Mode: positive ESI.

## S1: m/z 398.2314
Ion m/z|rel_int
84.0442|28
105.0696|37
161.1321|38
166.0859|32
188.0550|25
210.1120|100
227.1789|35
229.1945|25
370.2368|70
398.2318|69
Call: Likely formula C24H31NO4 ([M+H]+, ion C24H32NO4+). Estimated probability 0.95. Retention time: 5.9 min.
Peak formulas, by exact mass: m/z 398.2318 C24H32NO4+ precursor; m/z 370.2368 C23H32NO3+ (loss of CO); m/z 229.1945 C17H25+; m/z 227.1789 C17H23+; m/z 210.1120 C11H16NO3+; m/z 166.0859 C9H12NO2+; m/z 161.1321 C12H17+; m/z 105.0696 C8H9+; m/z 84.0442 C4H6NO+
Structure candidates for C24H31NO4 [M+H]+, most likely first: 0.10 Altercrasin E, CC=CC1C=C2C=CC3CC(C)CCC3C2(C)C(=O)C12C(=O)NC(C(C)O)C2=O; 0.10 CC=CC=CC1C=CC2CC(C)C=CC2C1(C)C(O)=C1C(=O)NC(C(C)O)C1=O (in silico); 0.80 not listed

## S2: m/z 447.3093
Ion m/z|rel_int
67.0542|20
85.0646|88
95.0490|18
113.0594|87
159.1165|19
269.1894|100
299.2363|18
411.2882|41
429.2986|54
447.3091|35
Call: Ion formula C27H43O5+; adduct and structure open. Class: Steroids and steroid derivatives. Estimated probability 1.00. Retention time: 5.9 min.
Peak formulas, by exact mass: m/z 447.3091 C27H43O5+ precursor; m/z 429.2986 C27H41O4+ (loss of H2O); m/z 411.2882 C27H39O3+ (loss of 2 H2O); m/z 299.2363 C21H31O+; m/z 269.1894 C19H25O+; m/z 159.1165 C12H15+; m/z 113.0594 C6H9O2+; m/z 95.0490 C6H7O+; m/z 85.0646 C5H9O+; m/z 67.0542 C5H7+

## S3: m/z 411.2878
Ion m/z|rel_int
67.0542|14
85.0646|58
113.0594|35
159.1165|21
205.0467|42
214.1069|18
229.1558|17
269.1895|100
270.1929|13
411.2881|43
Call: Ion formula C27H39O3+; adduct and structure open. Class: Steroids and steroid derivatives. Estimated probability 1.00. Retention time: 5.9 min.
Peak formulas, by exact mass: m/z 411.2881 C27H39O3+ precursor; m/z 269.1895 C19H25O+; m/z 159.1165 C12H15+; m/z 113.0594 C6H9O2+; m/z 85.0646 C5H9O+; m/z 67.0542 C5H7+

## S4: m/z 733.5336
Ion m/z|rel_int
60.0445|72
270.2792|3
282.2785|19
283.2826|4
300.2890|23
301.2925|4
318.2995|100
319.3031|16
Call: No annotation. Retention time: 6.0 min.

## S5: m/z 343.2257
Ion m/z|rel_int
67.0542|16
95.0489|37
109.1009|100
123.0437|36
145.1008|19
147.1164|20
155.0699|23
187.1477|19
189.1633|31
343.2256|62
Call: Ion formula C22H31O3+; adduct and structure open. Class: Prenol lipids. Estimated probability 1.00. Retention time: 6.0 min.
Peak formulas, by exact mass: m/z 343.2256 C22H31O3+ precursor; m/z 189.1633 C14H21+; m/z 187.1477 C14H19+; m/z 155.0699 C8H11O3+; m/z 147.1164 C11H15+; m/z 145.1008 C11H13+; m/z 123.0437 C7H7O2+; m/z 109.1009 C8H13+; m/z 95.0489 C6H7O+; m/z 67.0542 C5H7+

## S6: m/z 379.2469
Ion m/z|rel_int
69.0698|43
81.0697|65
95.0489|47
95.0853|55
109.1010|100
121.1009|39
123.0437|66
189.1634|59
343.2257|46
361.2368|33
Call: Likely formula C22H34O5 ([M+H]+, ion C22H35O5+). Class: Prenol lipids. Estimated probability 0.97. Retention time: 6.0 min.
Peak formulas, by exact mass: m/z 361.2368 C22H33O4+ (loss of H2O); m/z 343.2257 C22H31O3+ (loss of 2 H2O); m/z 189.1634 C14H21+; m/z 123.0437 C7H7O2+; m/z 109.1010 C8H13+; m/z 95.0853 C7H11+; m/z 95.0489 C6H7O+; m/z 81.0697 C6H9+; m/z 69.0698 C5H9+

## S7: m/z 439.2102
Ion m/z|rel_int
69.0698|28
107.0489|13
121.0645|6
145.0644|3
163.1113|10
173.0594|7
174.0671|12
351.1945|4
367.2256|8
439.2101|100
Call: Ion formula C26H31O6+; adduct and structure open. Estimated probability 0.97. Retention time: 6.0 min.
Peak formulas, by exact mass: m/z 439.2101 C26H31O6+ precursor; m/z 367.2256 C24H31O3+ (loss of C2O3); m/z 351.1945 C23H27O3+ (loss of C3H4O3); m/z 174.0671 C11H10O2+•; m/z 173.0594 C11H9O2+; m/z 163.1113 C11H15O+; m/z 145.0644 C10H9O+; m/z 121.0645 C8H9O+; m/z 107.0489 C7H7O+; m/z 69.0698 C5H9+

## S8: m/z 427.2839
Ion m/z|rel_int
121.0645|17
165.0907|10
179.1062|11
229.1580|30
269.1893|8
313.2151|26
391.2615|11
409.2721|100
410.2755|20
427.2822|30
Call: Ion formula C27H39O4+; adduct and structure open. Estimated probability 1.00. Retention time: 6.0 min.
Peak formulas, by exact mass: m/z 427.2822 C27H39O4+ precursor; m/z 409.2721 C27H37O3+ (loss of H2O); m/z 391.2615 C27H35O2+ (loss of 2 H2O); m/z 313.2151 C21H29O2+; m/z 269.1893 C19H25O+; m/z 229.1580 C16H21O+; m/z 179.1062 C11H15O2+; m/z 165.0907 C10H13O2+; m/z 121.0645 C8H9O+

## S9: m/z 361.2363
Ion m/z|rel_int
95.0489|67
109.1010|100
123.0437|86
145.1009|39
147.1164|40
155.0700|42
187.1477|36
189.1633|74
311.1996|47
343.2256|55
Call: Ion formula C22H33O4+; adduct and structure open. Class: Prenol lipids. Estimated probability 1.00. Retention time: 6.0 min.
Peak formulas, by exact mass: m/z 343.2256 C22H31O3+ (loss of H2O); m/z 311.1996 C21H27O2+ (loss of CH6O2); m/z 189.1633 C14H21+; m/z 187.1477 C14H19+; m/z 155.0700 C8H11O3+; m/z 147.1164 C11H15+; m/z 145.1009 C11H13+; m/z 123.0437 C7H7O2+; m/z 109.1010 C8H13+; m/z 95.0489 C6H7O+

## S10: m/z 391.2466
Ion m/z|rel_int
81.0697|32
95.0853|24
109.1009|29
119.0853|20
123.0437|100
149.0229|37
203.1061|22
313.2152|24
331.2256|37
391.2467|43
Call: Likely formula C23H34O5 ([M+H]+, ion C23H35O5+). Estimated probability 0.79. Retention time: 6.0 min.
Peak formulas, by exact mass: m/z 391.2467 C23H35O5+ precursor; m/z 331.2256 C21H31O3+ (loss of C2H4O2); m/z 313.2152 C21H29O2+ (loss of C2H6O3); m/z 203.1061 C13H15O2+; m/z 149.0229 C8H5O3+; m/z 123.0437 C7H7O2+; m/z 119.0853 C9H11+; m/z 109.1009 C8H13+; m/z 95.0853 C7H11+; m/z 81.0697 C6H9+

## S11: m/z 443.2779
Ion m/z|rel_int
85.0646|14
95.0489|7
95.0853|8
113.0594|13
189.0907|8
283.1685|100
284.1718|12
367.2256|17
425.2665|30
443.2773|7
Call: Ion formula C27H39O5+; adduct and structure open. Estimated probability 1.00. Retention time: 6.0 min.
Peak formulas, by exact mass: m/z 443.2773 C27H39O5+ precursor; m/z 425.2665 C27H37O4+ (loss of H2O); m/z 367.2256 C24H31O3+ (loss of C3H8O2); m/z 283.1685 C19H23O2+; m/z 189.0907 C12H13O2+; m/z 113.0594 C6H9O2+; m/z 95.0853 C7H11+; m/z 95.0489 C6H7O+; m/z 85.0646 C5H9O+

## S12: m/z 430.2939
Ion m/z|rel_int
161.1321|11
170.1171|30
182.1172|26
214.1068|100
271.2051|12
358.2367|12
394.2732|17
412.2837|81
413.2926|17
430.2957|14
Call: [M+H]+ of C26H39NO4; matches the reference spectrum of CCC(C)c1c(O)c(C(=O)C2C3C(C)CC(C)CC3C=CC2C2(C)OC2C)c(O)n1C. Retention time: 6.0 min.
Peak formulas, by exact mass: m/z 430.2957 C26H40NO4+ precursor; m/z 412.2837 C26H38NO3+ (loss of H2O); m/z 394.2732 C26H36NO2+ (loss of 2 H2O); m/z 358.2367 C22H32NO3+ (loss of C4H8O); m/z 214.1068 C10H16NO4+; m/z 182.1172 C10H16NO2+; m/z 170.1171 C9H16NO2+; m/z 161.1321 C12H17+

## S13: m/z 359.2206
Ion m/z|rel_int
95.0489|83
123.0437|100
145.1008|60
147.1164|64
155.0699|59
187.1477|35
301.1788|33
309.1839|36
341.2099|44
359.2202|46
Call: Ion formula C22H31O4+; adduct and structure open. Estimated probability 1.00. Retention time: 6.0 min.
Peak formulas, by exact mass: m/z 359.2202 C22H31O4+ precursor; m/z 341.2099 C22H29O3+ (loss of H2O); m/z 309.1839 C21H25O2+ (loss of CH6O2); m/z 301.1788 C19H25O3+ (loss of C3H6O); m/z 187.1477 C14H19+; m/z 155.0699 C8H11O3+; m/z 147.1164 C11H15+; m/z 145.1008 C11H13+; m/z 123.0437 C7H7O2+; m/z 95.0489 C6H7O+

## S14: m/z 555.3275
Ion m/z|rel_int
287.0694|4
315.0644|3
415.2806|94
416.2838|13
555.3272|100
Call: Unassigned. Retention time: 6.0 min.

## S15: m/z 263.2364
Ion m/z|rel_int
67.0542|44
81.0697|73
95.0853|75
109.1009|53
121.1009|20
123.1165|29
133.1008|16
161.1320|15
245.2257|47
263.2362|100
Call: Ion formula C18H31O+; adduct and structure open. Class: Fatty Acyls. Estimated probability 1.00. Retention time: 6.0 min.
Peak formulas, by exact mass: m/z 263.2362 C18H31O+ precursor; m/z 245.2257 C18H29+ (loss of H2O); m/z 161.1320 C12H17+; m/z 133.1008 C10H13+; m/z 123.1165 C9H15+; m/z 109.1009 C8H13+; m/z 95.0853 C7H11+; m/z 81.0697 C6H9+; m/z 67.0542 C5H7+

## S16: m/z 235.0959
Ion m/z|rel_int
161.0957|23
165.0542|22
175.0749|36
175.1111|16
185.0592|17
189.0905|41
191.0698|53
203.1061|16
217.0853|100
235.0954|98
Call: Likely formula C13H14O4 ([M+H]+, ion C13H15O4+). Estimated probability 0.82. Retention time: 6.1 min.
Peak formulas, by exact mass: m/z 235.0954 C13H15O4+ precursor; m/z 217.0853 C13H13O3+ (loss of H2O); m/z 191.0698 C11H11O3+ (loss of C2H4O); m/z 189.0905 C12H13O2+ (loss of CH2O2); m/z 185.0592 C12H9O2+ (loss of CH6O2); m/z 175.0749 C11H11O2+ (loss of C2H4O2); m/z 165.0542 C9H9O3+ (loss of C4H6O); m/z 161.0957 C11H13O+ (loss of C2H2O3)

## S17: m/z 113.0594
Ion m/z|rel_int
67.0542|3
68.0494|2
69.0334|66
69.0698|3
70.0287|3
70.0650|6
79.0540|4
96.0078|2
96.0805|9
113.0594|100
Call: Ion formula C6H9O2+; adduct and structure open. Estimated probability 1.00. Retention time: 6.1 min.
Peak formulas, by exact mass: m/z 113.0594 C6H9O2+ precursor; m/z 69.0698 C5H9+ (loss of CO2); m/z 69.0334 C4H5O+ (loss of C2H4O); m/z 67.0542 C5H7+ (loss of CH2O2)
Structure candidates for C6H10O3 [M+H-H2O]+, most likely first: 0.39 (Hydroxyethyl)methacrylate, C=C(C)C(=O)OCCO; 0.61 not listed

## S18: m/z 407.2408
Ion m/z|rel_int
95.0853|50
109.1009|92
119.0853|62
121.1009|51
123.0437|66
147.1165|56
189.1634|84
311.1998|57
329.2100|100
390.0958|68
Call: Likely formula C23H34O6 ([M+H]+, ion C23H35O6+). Class: Prenol lipids. Estimated probability 0.93. Retention time: 6.1 min.
Peak formulas, by exact mass: m/z 329.2100 C21H29O3+ (loss of C2H6O3); m/z 311.1998 C21H27O2+ (loss of C2H8O4); m/z 189.1634 C14H21+; m/z 147.1165 C11H15+; m/z 123.0437 C7H7O2+; m/z 119.0853 C9H11+; m/z 109.1009 C8H13+; m/z 95.0853 C7H11+

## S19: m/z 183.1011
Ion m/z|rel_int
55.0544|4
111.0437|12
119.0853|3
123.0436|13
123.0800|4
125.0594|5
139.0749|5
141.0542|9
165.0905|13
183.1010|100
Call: Likely formula C10H14O3 ([M+H]+, ion C10H15O3+). Estimated probability 0.87. Retention time: 6.1 min.
Peak formulas, by exact mass: m/z 183.1010 C10H15O3+ precursor; m/z 165.0905 C10H13O2+ (loss of H2O); m/z 141.0542 C7H9O3+ (loss of C3H6); m/z 139.0749 C8H11O2+ (loss of C2H4O); m/z 125.0594 C7H9O2+ (loss of C3H6O); m/z 123.0800 C8H11O+ (loss of C2H4O2); m/z 123.0436 C7H7O2+ (loss of C3H8O); m/z 119.0853 C9H11+ (loss of CH2O2 + H2O); m/z 111.0437 C6H7O2+ (loss of C4H8O); m/z 55.0544 C4H7+

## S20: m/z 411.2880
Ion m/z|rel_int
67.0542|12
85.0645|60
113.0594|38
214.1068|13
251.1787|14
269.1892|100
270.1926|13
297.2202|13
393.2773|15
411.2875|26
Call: Ion formula C27H39O3+; adduct and structure open. Class: Steroids and steroid derivatives. Estimated probability 1.00. Retention time: 6.1 min.
Peak formulas, by exact mass: m/z 411.2875 C27H39O3+ precursor; m/z 393.2773 C27H37O2+ (loss of H2O); m/z 297.2202 C21H29O+; m/z 269.1892 C19H25O+; m/z 251.1787 C19H23+; m/z 113.0594 C6H9O2+; m/z 85.0645 C5H9O+; m/z 67.0542 C5H7+

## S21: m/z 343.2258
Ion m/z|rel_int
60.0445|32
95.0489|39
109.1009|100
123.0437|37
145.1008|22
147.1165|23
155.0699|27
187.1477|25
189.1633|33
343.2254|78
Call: Ion formula C22H31O3+; adduct and structure open. Estimated probability 1.00. Retention time: 6.2 min.
Peak formulas, by exact mass: m/z 343.2254 C22H31O3+ precursor; m/z 189.1633 C14H21+; m/z 187.1477 C14H19+; m/z 155.0699 C8H11O3+; m/z 147.1165 C11H15+; m/z 145.1008 C11H13+; m/z 123.0437 C7H7O2+; m/z 109.1009 C8H13+; m/z 95.0489 C6H7O+

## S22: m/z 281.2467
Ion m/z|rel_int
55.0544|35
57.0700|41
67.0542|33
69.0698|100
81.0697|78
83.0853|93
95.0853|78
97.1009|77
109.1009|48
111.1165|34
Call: Ion formula C18H33O2+; adduct and structure open. Class: Fatty Acyls. Estimated probability 1.00. Retention time: 6.2 min.
Peak formulas, by exact mass: m/z 111.1165 C8H15+; m/z 109.1009 C8H13+; m/z 97.1009 C7H13+; m/z 95.0853 C7H11+; m/z 83.0853 C6H11+; m/z 81.0697 C6H9+; m/z 69.0698 C5H9+; m/z 67.0542 C5H7+; m/z 57.0700 C4H9+; m/z 55.0544 C4H7+

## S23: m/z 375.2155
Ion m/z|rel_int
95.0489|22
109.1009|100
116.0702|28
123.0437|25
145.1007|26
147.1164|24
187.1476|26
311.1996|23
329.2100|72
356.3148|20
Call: Ion formula C22H31O5+; adduct and structure open. Class: Prenol lipids. Estimated probability 1.00. Retention time: 6.2 min.
Peak formulas, by exact mass: m/z 329.2100 C21H29O3+ (loss of CH2O2); m/z 311.1996 C21H27O2+ (loss of CH2O2 + H2O); m/z 187.1476 C14H19+; m/z 147.1164 C11H15+; m/z 145.1007 C11H13+; m/z 123.0437 C7H7O2+; m/z 109.1009 C8H13+; m/z 95.0489 C6H7O+

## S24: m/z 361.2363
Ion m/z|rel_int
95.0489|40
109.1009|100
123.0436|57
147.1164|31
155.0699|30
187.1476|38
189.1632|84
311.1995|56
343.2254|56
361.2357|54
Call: Ion formula C22H33O4+; adduct and structure open. Class: Prenol lipids. Estimated probability 1.00. Retention time: 6.2 min.
Peak formulas, by exact mass: m/z 361.2357 C22H33O4+ precursor; m/z 343.2254 C22H31O3+ (loss of H2O); m/z 311.1995 C21H27O2+ (loss of CH6O2); m/z 189.1632 C14H21+; m/z 187.1476 C14H19+; m/z 155.0699 C8H11O3+; m/z 147.1164 C11H15+; m/z 123.0436 C7H7O2+; m/z 109.1009 C8H13+; m/z 95.0489 C6H7O+

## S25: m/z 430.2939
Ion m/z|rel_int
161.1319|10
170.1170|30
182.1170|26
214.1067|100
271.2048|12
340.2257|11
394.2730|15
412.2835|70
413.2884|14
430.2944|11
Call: [M+H]+ of C26H39NO4; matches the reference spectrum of CCC(C)c1c(O)c(C(=O)C2C3C(C)CC(C)CC3C=CC2C2(C)OC2C)c(O)n1C. Retention time: 6.2 min.
Peak formulas, by exact mass: m/z 430.2944 C26H40NO4+ precursor; m/z 412.2835 C26H38NO3+ (loss of H2O); m/z 394.2730 C26H36NO2+ (loss of 2 H2O); m/z 340.2257 C22H30NO2+ (loss of C4H10O2); m/z 214.1067 C10H16NO4+; m/z 182.1170 C10H16NO2+; m/z 170.1170 C9H16NO2+; m/z 161.1319 C12H17+

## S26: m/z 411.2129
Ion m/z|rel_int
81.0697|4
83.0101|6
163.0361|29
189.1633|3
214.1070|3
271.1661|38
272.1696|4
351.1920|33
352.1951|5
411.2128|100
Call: Likely formula C23H32O5 ([M+Na]+, ion C23H32NaO5+). Estimated probability 0.92. Retention time: 6.2 min.
Peak formulas, by exact mass: m/z 411.2128 C23H32NaO5+ precursor; m/z 351.1920 C21H28NaO3+ (loss of C2H4O2); m/z 271.1661 C16H24NaO2+; m/z 189.1633 C14H21+; m/z 163.0361 C7H8NaO3+; m/z 83.0101 C2H4NaO2+; m/z 81.0697 C6H9+
Structure candidates for C23H32O5 [M+Na]+, most likely first: 0.11 Tricycloalternarene b, CC(=O)OCC(C)=CCCC(C)C1=CCC2(C)OC3=C(CC12)C(=O)C(O)CC3; 0.89 not listed

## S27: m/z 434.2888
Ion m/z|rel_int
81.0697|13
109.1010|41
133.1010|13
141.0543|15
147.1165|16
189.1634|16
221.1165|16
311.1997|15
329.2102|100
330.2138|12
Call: Likely formula C25H36O5 ([M+NH4]+, ion C25H40NO5+). Class: Prenol lipids. Estimated probability 0.90. Retention time: 6.3 min.
Peak formulas, by exact mass: m/z 329.2102 C21H29O3+; m/z 221.1165 C13H17O3+; m/z 189.1634 C14H21+; m/z 147.1165 C11H15+; m/z 141.0543 C7H9O3+; m/z 133.1010 C10H13+; m/z 109.1010 C8H13+; m/z 81.0697 C6H9+

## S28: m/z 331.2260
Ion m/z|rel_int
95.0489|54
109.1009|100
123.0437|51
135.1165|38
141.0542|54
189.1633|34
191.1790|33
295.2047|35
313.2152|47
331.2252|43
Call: Ion formula C21H31O3+; adduct and structure open. Class: Prenol lipids. Estimated probability 1.00. Retention time: 6.3 min.
Peak formulas, by exact mass: m/z 331.2252 C21H31O3+ precursor; m/z 313.2152 C21H29O2+ (loss of H2O); m/z 295.2047 C21H27O+ (loss of 2 H2O); m/z 191.1790 C14H23+; m/z 189.1633 C14H21+; m/z 141.0542 C7H9O3+; m/z 135.1165 C10H15+; m/z 123.0437 C7H7O2+; m/z 109.1009 C8H13+; m/z 95.0489 C6H7O+

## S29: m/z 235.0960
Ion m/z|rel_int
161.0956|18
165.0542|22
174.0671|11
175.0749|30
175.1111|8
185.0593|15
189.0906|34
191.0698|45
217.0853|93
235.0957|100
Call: Likely formula C13H14O4 ([M+H]+, ion C13H15O4+). Estimated probability 0.83. Retention time: 6.3 min.
Peak formulas, by exact mass: m/z 235.0957 C13H15O4+ precursor; m/z 217.0853 C13H13O3+ (loss of H2O); m/z 191.0698 C11H11O3+ (loss of C2H4O); m/z 189.0906 C12H13O2+ (loss of CH2O2); m/z 185.0593 C12H9O2+ (loss of CH6O2); m/z 175.0749 C11H11O2+ (loss of C2H4O2); m/z 174.0671 C11H10O2+•; m/z 165.0542 C9H9O3+ (loss of C4H6O); m/z 161.0956 C11H13O+ (loss of C2H2O3)

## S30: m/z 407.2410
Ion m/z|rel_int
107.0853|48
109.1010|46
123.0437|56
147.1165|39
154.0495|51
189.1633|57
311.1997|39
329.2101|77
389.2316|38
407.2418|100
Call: Ion formula C23H35O6+; adduct and structure open. Estimated probability 0.98. Retention time: 6.3 min.
Peak formulas, by exact mass: m/z 407.2418 C23H35O6+ precursor; m/z 389.2316 C23H33O5+ (loss of H2O); m/z 329.2101 C21H29O3+ (loss of C2H6O3); m/z 311.1997 C21H27O2+ (loss of C2H8O4); m/z 189.1633 C14H21+; m/z 147.1165 C11H15+; m/z 123.0437 C7H7O2+; m/z 109.1010 C8H13+; m/z 107.0853 C8H11+

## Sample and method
Sample origin: Alternaria
Mass spectrometer: Q Exactive
Preparation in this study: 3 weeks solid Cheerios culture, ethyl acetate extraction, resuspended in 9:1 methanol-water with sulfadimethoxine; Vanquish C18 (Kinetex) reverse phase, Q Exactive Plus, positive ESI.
Time: 3 weeks
Material: fungal culture extract
Extract: ethyl acetate
Method: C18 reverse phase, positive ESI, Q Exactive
Title: Chemical and Genetic Fungal Diversity
